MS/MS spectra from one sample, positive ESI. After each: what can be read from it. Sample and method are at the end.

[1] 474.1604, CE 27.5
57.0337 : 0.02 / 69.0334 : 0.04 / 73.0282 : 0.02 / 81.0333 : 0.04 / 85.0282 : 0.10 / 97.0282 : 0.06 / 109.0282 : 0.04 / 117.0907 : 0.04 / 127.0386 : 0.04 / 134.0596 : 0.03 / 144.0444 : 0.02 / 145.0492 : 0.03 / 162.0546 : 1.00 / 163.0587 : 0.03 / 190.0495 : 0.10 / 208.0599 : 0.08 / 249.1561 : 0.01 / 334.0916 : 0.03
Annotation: Tentative composition C20H28NO12+. Estimated probability 0.66.
Peak assignments: 69.0334 C4H5O+; 85.0282 C4H5O2+; 97.0282 C5H5O2+; 117.0907 C6H13O2+; 162.0546 C9H8NO2+; 190.0495 C10H8NO3+; 208.0599 C10H10NO4+

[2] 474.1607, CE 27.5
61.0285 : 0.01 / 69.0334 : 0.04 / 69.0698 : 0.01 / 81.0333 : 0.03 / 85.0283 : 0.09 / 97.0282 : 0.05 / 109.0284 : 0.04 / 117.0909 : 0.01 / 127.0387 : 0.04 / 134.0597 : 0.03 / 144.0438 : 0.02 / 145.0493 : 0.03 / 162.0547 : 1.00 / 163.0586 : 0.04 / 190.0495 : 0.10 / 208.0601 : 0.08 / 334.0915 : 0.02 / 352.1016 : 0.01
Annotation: Tentative composition C20H28NO12+. Estimated probability 0.66.
Peak assignments: 69.0334 C4H5O+; 85.0283 C4H5O2+; 97.0282 C5H5O2+; 109.0284 C6H5O2+; 127.0387 C6H7O3+; 162.0547 C9H8NO2+; 190.0495 C10H8NO3+; 208.0601 C10H10NO4+

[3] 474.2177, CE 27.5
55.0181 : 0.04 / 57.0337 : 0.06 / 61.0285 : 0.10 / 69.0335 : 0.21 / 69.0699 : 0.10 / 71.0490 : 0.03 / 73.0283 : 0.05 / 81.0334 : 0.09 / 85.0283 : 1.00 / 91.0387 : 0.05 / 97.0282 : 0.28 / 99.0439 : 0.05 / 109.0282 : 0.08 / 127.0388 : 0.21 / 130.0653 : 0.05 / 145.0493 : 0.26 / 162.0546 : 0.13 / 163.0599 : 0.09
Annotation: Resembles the [M+NH4]+ spectrum of Glucopyranoside, alpha-D-glucopyranosyl, 3-(2-methylpropanoate) (CC(C)C(=O)OC1C(O)C(CO)OC(OC2OC(CO)C(O)C(O)C2O)C1O, m/z 430.1919); the precursor differs by +C2H4O. So [M+NH4]+ of C18H32O13. The link is tentative. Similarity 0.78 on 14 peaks.
Peak assignments: 57.0337 C3H5O+; 61.0285 C2H5O2+; 69.0335 C4H5O+; 71.0490 C4H7O+; 81.0334 C5H5O+; 85.0283 C4H5O2+; 97.0282 C5H5O2+; 99.0439 C5H7O2+; 109.0282 C6H5O2+; 127.0388 C6H7O3+; 145.0493 C6H9O4+

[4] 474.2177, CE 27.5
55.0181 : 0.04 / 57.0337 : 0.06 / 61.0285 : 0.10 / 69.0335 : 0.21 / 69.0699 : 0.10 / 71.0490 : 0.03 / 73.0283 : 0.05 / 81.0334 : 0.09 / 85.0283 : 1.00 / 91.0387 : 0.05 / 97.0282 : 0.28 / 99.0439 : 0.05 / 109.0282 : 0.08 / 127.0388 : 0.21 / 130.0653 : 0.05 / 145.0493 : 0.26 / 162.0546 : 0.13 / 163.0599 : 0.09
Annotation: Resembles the [M+NH4]+ spectrum of Glucopyranoside, alpha-D-glucopyranosyl, 3-(2-methylpropanoate) (CC(C)C(=O)OC1C(O)C(CO)OC(OC2OC(CO)C(O)C(O)C2O)C1O, m/z 430.1919); the precursor differs by +C2H4O. Likely C18H32O13, observed as [M+NH4]+. Treat the relationship as a lead only. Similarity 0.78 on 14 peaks.
Peak assignments: 57.0337 C3H5O+; 61.0285 C2H5O2+; 69.0335 C4H5O+; 71.0490 C4H7O+; 81.0334 C5H5O+; 85.0283 C4H5O2+; 97.0282 C5H5O2+; 99.0439 C5H7O2+; 109.0282 C6H5O2+; 127.0388 C6H7O3+; 145.0493 C6H9O4+

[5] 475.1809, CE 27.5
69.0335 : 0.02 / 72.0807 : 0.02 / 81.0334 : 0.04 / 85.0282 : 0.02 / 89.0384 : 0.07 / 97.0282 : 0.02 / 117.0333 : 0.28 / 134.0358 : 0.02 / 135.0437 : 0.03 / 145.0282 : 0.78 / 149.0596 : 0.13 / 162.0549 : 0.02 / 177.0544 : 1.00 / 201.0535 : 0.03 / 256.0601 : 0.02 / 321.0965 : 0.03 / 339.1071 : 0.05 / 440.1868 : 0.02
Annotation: Likely formula C21H30O12 ([M+H]+, ion C21H31O12+). Class: Fatty Acyls. Estimated probability 0.97.
Peak assignments: 81.0334 C5H5O+; 89.0384 C7H5+; 117.0333 C8H5O+; 145.0282 C9H5O2+; 149.0596 C9H9O2+; 177.0544 C10H9O3+; 339.1071 C16H19O8+

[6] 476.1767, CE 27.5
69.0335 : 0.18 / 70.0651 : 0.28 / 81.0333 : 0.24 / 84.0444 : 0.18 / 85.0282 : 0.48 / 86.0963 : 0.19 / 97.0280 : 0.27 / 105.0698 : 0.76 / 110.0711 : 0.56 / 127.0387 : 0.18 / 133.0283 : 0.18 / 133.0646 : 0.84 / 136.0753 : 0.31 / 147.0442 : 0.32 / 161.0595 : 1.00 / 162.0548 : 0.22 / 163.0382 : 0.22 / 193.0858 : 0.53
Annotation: Tentative composition C20H30NO12+. Estimated probability 0.71.
Peak assignments: 69.0335 C4H5O+; 81.0333 C5H5O+; 85.0282 C4H5O2+; 97.0280 C5H5O2+; 105.0698 C8H9+; 127.0387 C6H7O3+; 133.0283 C8H5O2+; 133.0646 C9H9O+; 147.0442 C9H7O2+; 161.0595 C10H9O2+; 162.0548 C9H8NO2+; 163.0382 C9H7O3+; 193.0858 C11H13O3+

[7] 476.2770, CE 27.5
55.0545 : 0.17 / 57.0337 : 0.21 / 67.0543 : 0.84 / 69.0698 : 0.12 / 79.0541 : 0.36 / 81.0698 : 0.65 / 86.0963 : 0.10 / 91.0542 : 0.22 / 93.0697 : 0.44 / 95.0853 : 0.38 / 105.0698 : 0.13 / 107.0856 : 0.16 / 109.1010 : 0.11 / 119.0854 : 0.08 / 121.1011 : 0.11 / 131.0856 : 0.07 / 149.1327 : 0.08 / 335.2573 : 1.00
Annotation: LPE 18:3, C23H42NO7P, [M+H]+; lysophosphatidylethanolamine by its class-specific fragments.
Peak assignments: 55.0545 C4H7+; 57.0337 C3H5O+; 67.0543 C5H7+; 69.0698 C5H9+; 79.0541 C6H7+; 81.0698 C6H9+; 91.0542 C7H7+; 93.0697 C7H9+; 95.0853 C7H11+; 105.0698 C8H9+; 107.0856 C8H11+; 109.1010 C8H13+; 119.0854 C9H11+; 121.1011 C9H13+; 131.0856 C10H11+; 149.1327 C11H17+; 335.2573 C21H35O3+

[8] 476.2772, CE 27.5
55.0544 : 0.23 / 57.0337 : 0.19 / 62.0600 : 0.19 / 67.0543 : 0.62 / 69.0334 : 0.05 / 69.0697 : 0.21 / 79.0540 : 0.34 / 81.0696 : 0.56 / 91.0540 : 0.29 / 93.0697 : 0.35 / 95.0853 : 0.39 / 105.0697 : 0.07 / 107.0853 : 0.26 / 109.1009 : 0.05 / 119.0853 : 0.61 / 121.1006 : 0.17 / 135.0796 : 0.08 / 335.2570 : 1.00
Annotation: [M+H]+ of LPE 18:3, C23H42NO7P (rule-based lipid annotation). Double-bond position and branching are not determined.
Peak assignments: 55.0544 C4H7+; 57.0337 C3H5O+; 62.0600 C2H8NO+; 67.0543 C5H7+; 69.0334 C4H5O+; 69.0697 C5H9+; 79.0540 C6H7+; 81.0696 C6H9+; 91.0540 C7H7+; 93.0697 C7H9+; 95.0853 C7H11+; 105.0697 C8H9+; 107.0853 C8H11+; 109.1009 C8H13+; 119.0853 C9H11+; 121.1006 C9H13+; 135.0796 C9H11O+; 335.2570 C21H35O3+

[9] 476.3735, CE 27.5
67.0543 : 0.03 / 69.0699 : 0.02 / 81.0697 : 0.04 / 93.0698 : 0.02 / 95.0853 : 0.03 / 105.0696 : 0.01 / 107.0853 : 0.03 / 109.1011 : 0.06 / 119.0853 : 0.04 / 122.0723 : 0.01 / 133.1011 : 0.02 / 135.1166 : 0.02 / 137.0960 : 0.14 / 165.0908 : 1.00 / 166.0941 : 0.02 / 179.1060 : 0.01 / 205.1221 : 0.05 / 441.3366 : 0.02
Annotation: Composition C29H50NO4+; not identified further. Class: Prenol lipids. Estimated probability 0.99.
Peak assignments: 109.1011 C8H13+; 119.0853 C9H11+; 137.0960 C9H13O+; 165.0908 C10H13O2+; 205.1221 C13H17O2+

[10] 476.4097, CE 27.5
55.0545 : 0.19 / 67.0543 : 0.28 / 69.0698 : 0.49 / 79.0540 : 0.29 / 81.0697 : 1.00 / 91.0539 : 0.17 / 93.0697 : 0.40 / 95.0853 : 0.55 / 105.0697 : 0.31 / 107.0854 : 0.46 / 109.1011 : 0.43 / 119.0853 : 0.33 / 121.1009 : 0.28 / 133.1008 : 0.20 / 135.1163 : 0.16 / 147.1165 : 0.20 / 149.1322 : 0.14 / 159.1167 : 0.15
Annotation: Likely formula C30H50O3 ([M+NH4]+, ion C30H54NO3+). Class: Prenol lipids. Estimated probability 0.92.
Peak assignments: 55.0545 C4H7+; 67.0543 C5H7+; 69.0698 C5H9+; 79.0540 C6H7+; 81.0697 C6H9+; 91.0539 C7H7+; 93.0697 C7H9+; 95.0853 C7H11+; 105.0697 C8H9+; 107.0854 C8H11+; 109.1011 C8H13+; 119.0853 C9H11+; 121.1009 C9H13+; 133.1008 C10H13+; 135.1163 C10H15+; 147.1165 C11H15+; 149.1322 C11H17+; 159.1167 C12H15+

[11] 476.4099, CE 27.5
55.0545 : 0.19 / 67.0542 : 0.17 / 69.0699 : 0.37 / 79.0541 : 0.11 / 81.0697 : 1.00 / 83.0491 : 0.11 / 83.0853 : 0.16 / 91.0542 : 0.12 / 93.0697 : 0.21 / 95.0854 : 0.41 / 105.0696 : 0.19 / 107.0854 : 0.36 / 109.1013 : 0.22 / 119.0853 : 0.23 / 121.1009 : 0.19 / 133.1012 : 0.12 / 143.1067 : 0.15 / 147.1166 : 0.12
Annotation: Likely formula C30H50O3 ([M+NH4]+, ion C30H54NO3+). Class: Prenol lipids. Estimated probability 0.91.
Peak assignments: 55.0545 C4H7+; 67.0542 C5H7+; 69.0699 C5H9+; 79.0541 C6H7+; 81.0697 C6H9+; 83.0491 C5H7O+; 83.0853 C6H11+; 91.0542 C7H7+; 93.0697 C7H9+; 95.0854 C7H11+; 105.0696 C8H9+; 107.0854 C8H11+; 109.1013 C8H13+; 119.0853 C9H11+; 121.1009 C9H13+; 133.1012 C10H13+; 143.1067 C8H15O2+; 147.1166 C11H15+

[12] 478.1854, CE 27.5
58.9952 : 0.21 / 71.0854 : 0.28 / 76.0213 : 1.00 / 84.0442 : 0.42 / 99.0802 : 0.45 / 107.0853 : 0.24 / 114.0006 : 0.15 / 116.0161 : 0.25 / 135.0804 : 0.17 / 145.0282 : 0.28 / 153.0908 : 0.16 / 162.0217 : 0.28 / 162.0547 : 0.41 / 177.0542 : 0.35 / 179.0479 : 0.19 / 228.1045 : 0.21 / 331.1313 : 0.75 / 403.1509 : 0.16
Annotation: Likely formula C19H31N3O9S ([M+H]+, ion C19H32N3O9S+). Class: Carboxylic acids and derivatives. Estimated probability 0.93.
Peak assignments: 58.9952 C2H3S+; 71.0854 C5H11+; 76.0213 C2H6NS+; 84.0442 C4H6NO+; 99.0802 C6H11O+; 107.0853 C8H11+; 114.0006 C4H4NOS+; 116.0161 C4H6NOS+; 135.0804 C9H11O+; 145.0282 C9H5O2+; 153.0908 C9H13O2+; 162.0217 C5H8NO3S+; 162.0547 C9H8NO2+; 177.0542 C10H9O3+; 179.0479 C5H11N2O3S+; 228.1045 C11H18NO2S+; 331.1313 C14H23N2O5S+
Candidates for C19H31N3O9S [M+H]+, with the chance of each: CCCCCC(=O)C(CC(=O)O)SCC(NC(=O)CCC(N)C(=O)O)C(=O)NCC(=O)O (in silico) (0.05); NC(CCC(=O)NC(CSC1CC(=O)OC1CCCCCO)C(=O)NCC(=O)O)C(=O)O (in silico) (0.04); CCCCCC(=O)CC(SCC(NC(=O)CCC(N)C(=O)O)C(=O)NCC(=O)O)C(=O)O (in silico) (0.03); none of these (0.88)

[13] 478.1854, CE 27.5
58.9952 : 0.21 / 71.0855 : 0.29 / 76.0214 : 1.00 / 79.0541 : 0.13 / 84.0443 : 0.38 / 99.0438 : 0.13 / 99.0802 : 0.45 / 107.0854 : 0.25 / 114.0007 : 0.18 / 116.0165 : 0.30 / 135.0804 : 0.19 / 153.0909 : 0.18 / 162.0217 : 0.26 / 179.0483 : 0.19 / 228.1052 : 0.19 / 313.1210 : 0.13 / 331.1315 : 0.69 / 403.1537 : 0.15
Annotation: Likely formula C19H31N3O9S ([M+H]+, ion C19H32N3O9S+). Class: Carboxylic acids and derivatives. Estimated probability 0.95.
Peak assignments: 58.9952 C2H3S+; 71.0855 C5H11+; 76.0214 C2H6NS+; 79.0541 C6H7+; 84.0443 C4H6NO+; 99.0438 C5H7O2+; 99.0802 C6H11O+; 107.0854 C8H11+; 114.0007 C4H4NOS+; 116.0165 C4H6NOS+; 135.0804 C9H11O+; 153.0909 C9H13O2+; 162.0217 C5H8NO3S+; 228.1052 C11H18NO2S+; 313.1210 C14H21N2O4S+; 331.1315 C14H23N2O5S+; 403.1537 C17H27N2O7S+ (loss of C2H5NO2)
Candidates for C19H31N3O9S [M+H]+, with the chance of each: CCCCCC(=O)C(CC(=O)O)SCC(NC(=O)CCC(N)C(=O)O)C(=O)NCC(=O)O (in silico) (0.05); NC(CCC(=O)NC(CSC1CC(=O)OC1CCCCCO)C(=O)NCC(=O)O)C(=O)O (in silico) (0.04); CCCCCC(=O)CC(SCC(NC(=O)CCC(N)C(=O)O)C(=O)NCC(=O)O)C(=O)O (in silico) (0.03); none of these (0.88)

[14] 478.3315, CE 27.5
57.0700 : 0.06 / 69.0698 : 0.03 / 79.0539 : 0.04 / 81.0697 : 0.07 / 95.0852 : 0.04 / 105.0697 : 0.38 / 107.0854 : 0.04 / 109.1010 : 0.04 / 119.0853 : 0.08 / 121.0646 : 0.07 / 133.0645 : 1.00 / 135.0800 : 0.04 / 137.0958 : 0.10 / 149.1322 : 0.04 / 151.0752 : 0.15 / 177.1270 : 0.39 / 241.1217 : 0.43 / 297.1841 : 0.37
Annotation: Composition C31H44NO3+; not identified further. Class: Benzene and substituted derivatives. Estimated probability 1.00.
Peak assignments: 57.0700 C4H9+; 81.0697 C6H9+; 95.0852 C7H11+; 105.0697 C8H9+; 119.0853 C9H11+; 121.0646 C8H9O+; 133.0645 C9H9O+; 137.0958 C9H13O+; 151.0752 C9H11O2+; 177.1270 C12H17O+; 241.1217 C16H17O2+; 297.1841 C20H25O2+

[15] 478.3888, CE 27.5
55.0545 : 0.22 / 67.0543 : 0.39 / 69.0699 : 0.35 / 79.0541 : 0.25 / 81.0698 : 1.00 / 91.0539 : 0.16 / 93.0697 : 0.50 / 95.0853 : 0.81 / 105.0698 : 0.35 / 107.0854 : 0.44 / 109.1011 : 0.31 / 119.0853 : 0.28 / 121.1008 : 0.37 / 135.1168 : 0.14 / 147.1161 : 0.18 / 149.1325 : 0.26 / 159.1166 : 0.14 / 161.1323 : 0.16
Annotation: Composition C29H52NO4+; not identified further. Estimated probability 0.99.
Peak assignments: 55.0545 C4H7+; 67.0543 C5H7+; 69.0699 C5H9+; 79.0541 C6H7+; 81.0698 C6H9+; 91.0539 C7H7+; 93.0697 C7H9+; 95.0853 C7H11+; 105.0698 C8H9+; 107.0854 C8H11+; 109.1011 C8H13+; 119.0853 C9H11+; 121.1008 C9H13+; 135.1168 C10H15+; 147.1161 C11H15+; 149.1325 C11H17+; 159.1166 C12H15+; 161.1323 C12H17+

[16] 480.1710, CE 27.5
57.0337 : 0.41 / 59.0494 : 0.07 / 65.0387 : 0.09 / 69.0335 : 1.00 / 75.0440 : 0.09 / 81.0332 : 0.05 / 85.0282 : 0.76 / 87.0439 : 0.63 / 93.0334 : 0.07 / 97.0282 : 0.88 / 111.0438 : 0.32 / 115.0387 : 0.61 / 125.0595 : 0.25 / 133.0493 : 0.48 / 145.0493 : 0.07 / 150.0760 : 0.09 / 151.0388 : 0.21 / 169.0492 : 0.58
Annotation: Likely formula C19H26O13 ([M+NH4]+, ion C19H30NO13+). Estimated probability 0.93.
Peak assignments: 57.0337 C3H5O+; 59.0494 C3H7O+; 65.0387 C5H5+; 69.0335 C4H5O+; 75.0440 C3H7O2+; 81.0332 C5H5O+; 85.0282 C4H5O2+; 87.0439 C4H7O2+; 93.0334 C6H5O+; 97.0282 C5H5O2+; 111.0438 C6H7O2+; 115.0387 C5H7O3+; 125.0595 C7H9O2+; 133.0493 C5H9O4+; 145.0493 C6H9O4+; 150.0760 C5H12NO4+; 151.0388 C8H7O3+; 169.0492 C8H9O4+

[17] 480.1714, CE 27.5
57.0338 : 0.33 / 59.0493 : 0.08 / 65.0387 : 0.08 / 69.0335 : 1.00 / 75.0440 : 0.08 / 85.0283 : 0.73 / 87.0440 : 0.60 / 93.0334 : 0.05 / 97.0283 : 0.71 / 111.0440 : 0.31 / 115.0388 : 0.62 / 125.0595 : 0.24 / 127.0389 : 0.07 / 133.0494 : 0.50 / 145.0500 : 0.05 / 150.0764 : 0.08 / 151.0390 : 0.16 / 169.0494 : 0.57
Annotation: Likely formula C19H26O13 ([M+NH4]+, ion C19H30NO13+). Estimated probability 0.93.
Peak assignments: 57.0338 C3H5O+; 59.0493 C3H7O+; 65.0387 C5H5+; 69.0335 C4H5O+; 75.0440 C3H7O2+; 85.0283 C4H5O2+; 87.0440 C4H7O2+; 93.0334 C6H5O+; 97.0283 C5H5O2+; 111.0440 C6H7O2+; 115.0388 C5H7O3+; 125.0595 C7H9O2+; 127.0389 C6H7O3+; 133.0494 C5H9O4+; 145.0500 C6H9O4+; 150.0764 C5H12NO4+; 151.0390 C8H7O3+; 169.0494 C8H9O4+

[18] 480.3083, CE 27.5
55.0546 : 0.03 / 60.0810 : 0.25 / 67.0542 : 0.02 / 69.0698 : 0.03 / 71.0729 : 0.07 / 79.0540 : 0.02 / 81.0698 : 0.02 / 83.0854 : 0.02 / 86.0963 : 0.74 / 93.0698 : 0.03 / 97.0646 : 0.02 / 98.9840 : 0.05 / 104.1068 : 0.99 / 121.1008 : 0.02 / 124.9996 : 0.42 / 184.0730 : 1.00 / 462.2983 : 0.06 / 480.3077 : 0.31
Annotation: lysophosphatidylcholine; LPC 15:1; C23H46NO7P; [M+H]+.
Peak assignments: 60.0810 C3H10N+; 86.0963 C5H12N+; 98.9840 H4O4P+; 104.1068 C5H14NO+; 124.9996 C2H6O4P+; 184.0730 C5H15NO4P+; 462.2983 C23H45NO6P+ (loss of H2O); 480.3077 C23H47NO7P+ precursor

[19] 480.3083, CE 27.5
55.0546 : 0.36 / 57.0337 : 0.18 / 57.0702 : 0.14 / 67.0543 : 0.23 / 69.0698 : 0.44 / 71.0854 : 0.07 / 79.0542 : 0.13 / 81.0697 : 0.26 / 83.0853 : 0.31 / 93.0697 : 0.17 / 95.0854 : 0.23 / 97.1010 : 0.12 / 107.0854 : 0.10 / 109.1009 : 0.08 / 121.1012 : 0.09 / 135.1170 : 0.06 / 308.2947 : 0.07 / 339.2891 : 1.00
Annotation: Level 3: LPE 18:1 | C23H46NO7P | [M+H]+.
Peak assignments: 55.0546 C4H7+; 57.0337 C3H5O+; 57.0702 C4H9+; 67.0543 C5H7+; 69.0698 C5H9+; 71.0854 C5H11+; 79.0542 C6H7+; 81.0697 C6H9+; 83.0853 C6H11+; 93.0697 C7H9+; 95.0854 C7H11+; 97.1010 C7H13+; 107.0854 C8H11+; 109.1009 C8H13+; 121.1012 C9H13+; 135.1170 C10H15+; 308.2947 C20H38NO+; 339.2891 C21H39O3+

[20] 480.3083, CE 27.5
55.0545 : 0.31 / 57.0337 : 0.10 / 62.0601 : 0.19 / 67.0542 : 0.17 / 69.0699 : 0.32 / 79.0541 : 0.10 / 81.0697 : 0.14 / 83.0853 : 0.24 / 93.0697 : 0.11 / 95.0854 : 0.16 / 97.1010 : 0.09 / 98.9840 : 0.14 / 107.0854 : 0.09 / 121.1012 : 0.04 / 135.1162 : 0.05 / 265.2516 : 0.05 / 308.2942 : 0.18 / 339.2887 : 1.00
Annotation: Fragments are those of a lysophosphatidylethanolamine. Mass fits LPE 18:1, C23H46NO7P, as [M+H]+. Double-bond position and branching are not determined.
Peak assignments: 55.0545 C4H7+; 57.0337 C3H5O+; 62.0601 C2H8NO+; 67.0542 C5H7+; 69.0699 C5H9+; 79.0541 C6H7+; 81.0697 C6H9+; 83.0853 C6H11+; 93.0697 C7H9+; 95.0854 C7H11+; 97.1010 C7H13+; 98.9840 H4O4P+; 107.0854 C8H11+; 121.1012 C9H13+; 135.1162 C10H15+; 265.2516 C18H33O+; 308.2942 C20H38NO+; 339.2887 C21H39O3+

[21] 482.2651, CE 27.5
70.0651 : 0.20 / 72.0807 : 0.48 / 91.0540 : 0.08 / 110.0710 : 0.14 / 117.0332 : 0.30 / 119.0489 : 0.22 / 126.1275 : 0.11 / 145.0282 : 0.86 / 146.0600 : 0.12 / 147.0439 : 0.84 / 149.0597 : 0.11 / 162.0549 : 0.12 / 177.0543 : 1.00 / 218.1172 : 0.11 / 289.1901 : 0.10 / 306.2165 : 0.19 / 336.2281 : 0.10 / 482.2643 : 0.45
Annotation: Likely formula C27H35N3O5 ([M+H]+, ion C27H36N3O5+). Estimated probability 0.96.
Peak assignments: 70.0651 C4H8N+; 72.0807 C4H10N+; 91.0540 C7H7+; 110.0710 C5H8N3+; 117.0332 C8H5O+; 119.0489 C8H7O+; 126.1275 C8H16N+; 145.0282 C9H5O2+; 146.0600 C9H8NO+; 147.0439 C9H7O2+; 149.0597 C9H9O2+; 162.0549 C9H8NO2+; 177.0543 C10H9O3+; 218.1172 C13H16NO2+; 289.1901 C17H25N2O2+; 306.2165 C17H28N3O2+; 336.2281 C18H30N3O3+; 482.2643 C27H36N3O5+ precursor

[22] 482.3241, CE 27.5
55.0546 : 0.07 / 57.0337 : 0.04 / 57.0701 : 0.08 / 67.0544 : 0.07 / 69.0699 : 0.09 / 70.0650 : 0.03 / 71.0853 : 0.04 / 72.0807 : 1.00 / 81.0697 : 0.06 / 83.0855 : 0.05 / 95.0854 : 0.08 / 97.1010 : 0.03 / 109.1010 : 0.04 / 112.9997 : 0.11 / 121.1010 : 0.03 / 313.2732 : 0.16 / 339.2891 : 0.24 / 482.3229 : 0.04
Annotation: Likely formula C23H48NO7P ([M+H]+, ion C23H49NO7P+). Class: Glycerophospholipids. Estimated probability 0.94.
Peak assignments: 55.0546 C4H7+; 57.0337 C3H5O+; 57.0701 C4H9+; 67.0544 C5H7+; 69.0699 C5H9+; 72.0807 C4H10N+; 81.0697 C6H9+; 83.0855 C6H11+; 95.0854 C7H11+; 109.1010 C8H13+; 112.9997 CH6O4P+; 313.2732 C19H37O3+; 339.2891 C21H39O3+; 482.3229 C23H49NO7P+ precursor
Candidates for C23H48NO7P [M+H]+, with the chance of each: CCCCCCCCCCCCCCCC(=O)OCC(O)COP(=O)(O)OCCN(C)C (0.53); CCCCCCCCCCCCCCCC(=O)OC(CO)COP(=O)(O)OCCN(C)C (in silico) (0.03); none of these (0.44)

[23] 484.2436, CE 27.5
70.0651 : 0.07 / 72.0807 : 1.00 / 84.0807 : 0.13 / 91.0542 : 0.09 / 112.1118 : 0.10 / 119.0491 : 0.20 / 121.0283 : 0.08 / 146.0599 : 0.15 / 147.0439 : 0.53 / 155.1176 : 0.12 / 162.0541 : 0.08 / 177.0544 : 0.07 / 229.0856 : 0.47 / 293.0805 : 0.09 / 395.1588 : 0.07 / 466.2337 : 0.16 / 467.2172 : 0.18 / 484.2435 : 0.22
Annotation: Likely formula C26H33N3O6 ([M+H]+, ion C26H34N3O6+). Estimated probability 0.93.
Peak assignments: 70.0651 C4H8N+; 72.0807 C4H10N+; 84.0807 C5H10N+; 91.0542 C7H7+; 112.1118 C7H14N+; 119.0491 C8H7O+; 121.0283 C7H5O2+; 146.0599 C9H8NO+; 147.0439 C9H7O2+; 155.1176 C8H15N2O+; 162.0541 C9H8NO2+; 177.0544 C10H9O3+; 229.0856 C14H13O3+; 293.0805 C18H13O4+; 395.1588 C22H23N2O5+ (loss of C4H11NO); 466.2337 C26H32N3O5+ (loss of H2O); 467.2172 C26H31N2O6+ (loss of NH3); 484.2435 C26H34N3O6+ precursor

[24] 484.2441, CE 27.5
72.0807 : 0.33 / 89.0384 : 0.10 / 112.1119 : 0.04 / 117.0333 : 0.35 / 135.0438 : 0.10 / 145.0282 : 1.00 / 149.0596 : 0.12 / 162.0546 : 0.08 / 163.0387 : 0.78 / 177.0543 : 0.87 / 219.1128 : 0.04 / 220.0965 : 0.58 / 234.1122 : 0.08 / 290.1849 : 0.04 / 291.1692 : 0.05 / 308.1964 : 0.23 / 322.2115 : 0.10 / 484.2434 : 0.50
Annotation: [M+H]+ of C26H33N3O6: Caffeoyl,feruloyl-spermidine, COc1cc(C=CC(=O)NCCCCNCCCNC(=O)C=Cc2ccc(O)c(O)c2)ccc1O, or an isomer much like it. Estimated probability 0.93.
Peak assignments: 72.0807 C4H10N+; 89.0384 C7H5+; 112.1119 C7H14N+; 117.0333 C8H5O+; 135.0438 C8H7O2+; 145.0282 C9H5O2+; 149.0596 C9H9O2+; 162.0546 C9H8NO2+; 163.0387 C9H7O3+; 177.0543 C10H9O3+; 219.1128 C12H15N2O2+; 220.0965 C12H14NO3+; 234.1122 C13H16NO3+; 291.1692 C16H23N2O3+; 308.1964 C16H26N3O3+; 322.2115 C17H28N3O3+; 484.2434 C26H34N3O6+ precursor
Candidates for C26H33N3O6 [M+H]+, with the chance of each: Caffeoyl,feruloyl-spermidine, COc1cc(C=CC(=O)NCCCCNCCCNC(=O)C=Cc2ccc(O)c(O)c2)ccc1O (0.18); COc1cc(C=CC(=O)N(CCCCN)CCCNC(=O)C=Cc2ccc(O)c(O)c2)ccc1O (in silico) (0.03); none of these (0.79)

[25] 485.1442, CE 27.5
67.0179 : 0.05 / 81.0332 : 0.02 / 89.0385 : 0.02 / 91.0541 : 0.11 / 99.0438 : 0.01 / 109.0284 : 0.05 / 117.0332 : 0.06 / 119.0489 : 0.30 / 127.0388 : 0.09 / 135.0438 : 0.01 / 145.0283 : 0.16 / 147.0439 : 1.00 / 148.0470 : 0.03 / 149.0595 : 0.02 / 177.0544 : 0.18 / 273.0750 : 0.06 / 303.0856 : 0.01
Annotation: Composition C25H25O10+; not identified further. Class: Cinnamic acids and derivatives. Estimated probability 1.00.
Peak assignments: 67.0179 C4H3O+; 91.0541 C7H7+; 109.0284 C6H5O2+; 117.0332 C8H5O+; 119.0489 C8H7O+; 127.0388 C6H7O3+; 145.0283 C9H5O2+; 147.0439 C9H7O2+; 177.0544 C10H9O3+; 273.0750 C15H13O5+

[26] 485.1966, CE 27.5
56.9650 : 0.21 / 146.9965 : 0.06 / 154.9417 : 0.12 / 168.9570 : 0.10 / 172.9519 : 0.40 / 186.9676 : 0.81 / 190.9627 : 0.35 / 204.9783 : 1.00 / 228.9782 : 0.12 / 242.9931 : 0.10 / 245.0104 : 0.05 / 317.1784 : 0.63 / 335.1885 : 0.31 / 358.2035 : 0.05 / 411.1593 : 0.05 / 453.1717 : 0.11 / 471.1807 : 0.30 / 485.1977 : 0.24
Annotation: Unknown.

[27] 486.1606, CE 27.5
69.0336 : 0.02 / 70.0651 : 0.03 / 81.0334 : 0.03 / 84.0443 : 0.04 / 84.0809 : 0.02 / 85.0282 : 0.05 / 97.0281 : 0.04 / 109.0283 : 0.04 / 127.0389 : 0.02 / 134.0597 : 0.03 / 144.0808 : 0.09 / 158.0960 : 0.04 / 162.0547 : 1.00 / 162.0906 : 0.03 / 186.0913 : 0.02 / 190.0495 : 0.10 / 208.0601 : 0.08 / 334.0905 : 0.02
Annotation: Composition C21H28NO12+; not identified further. Estimated probability 0.99.
Peak assignments: 85.0282 C4H5O2+; 144.0808 C10H10N+; 162.0547 C9H8NO2+; 190.0495 C10H8NO3+; 208.0601 C10H10NO4+

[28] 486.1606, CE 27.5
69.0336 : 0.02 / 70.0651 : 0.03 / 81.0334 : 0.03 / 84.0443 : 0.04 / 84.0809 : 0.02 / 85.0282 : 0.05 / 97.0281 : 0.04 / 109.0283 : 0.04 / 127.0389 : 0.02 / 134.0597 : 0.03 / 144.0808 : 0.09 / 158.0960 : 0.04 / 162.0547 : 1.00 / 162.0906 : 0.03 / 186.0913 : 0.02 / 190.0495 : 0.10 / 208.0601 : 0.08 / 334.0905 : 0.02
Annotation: Composition C21H28NO12+; not identified further. Estimated probability 0.99.
Peak assignments: 85.0282 C4H5O2+; 144.0808 C10H10N+; 162.0547 C9H8NO2+; 190.0495 C10H8NO3+; 208.0601 C10H10NO4+

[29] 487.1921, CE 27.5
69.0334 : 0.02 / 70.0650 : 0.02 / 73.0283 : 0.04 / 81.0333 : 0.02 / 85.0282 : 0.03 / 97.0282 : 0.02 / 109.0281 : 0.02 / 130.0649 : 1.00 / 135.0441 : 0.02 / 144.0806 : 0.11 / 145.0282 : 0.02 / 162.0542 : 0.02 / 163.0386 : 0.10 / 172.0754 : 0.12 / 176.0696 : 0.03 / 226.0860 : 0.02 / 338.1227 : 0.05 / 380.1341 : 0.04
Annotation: Likely formula C21H27NO11 ([M+NH4]+, ion C21H31N2O11+). Estimated probability 0.96.
Peak assignments: 73.0283 C3H5O2+; 130.0649 C9H8N+; 144.0806 C10H10N+; 163.0386 C9H7O3+; 172.0754 C11H10NO+; 338.1227 C16H20NO7+

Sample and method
Species named by the depositors: Zea mays
MS platform: Q Exactive
Data set: Reference metabolome of Zea mays, several tissues, redundant spectra removed
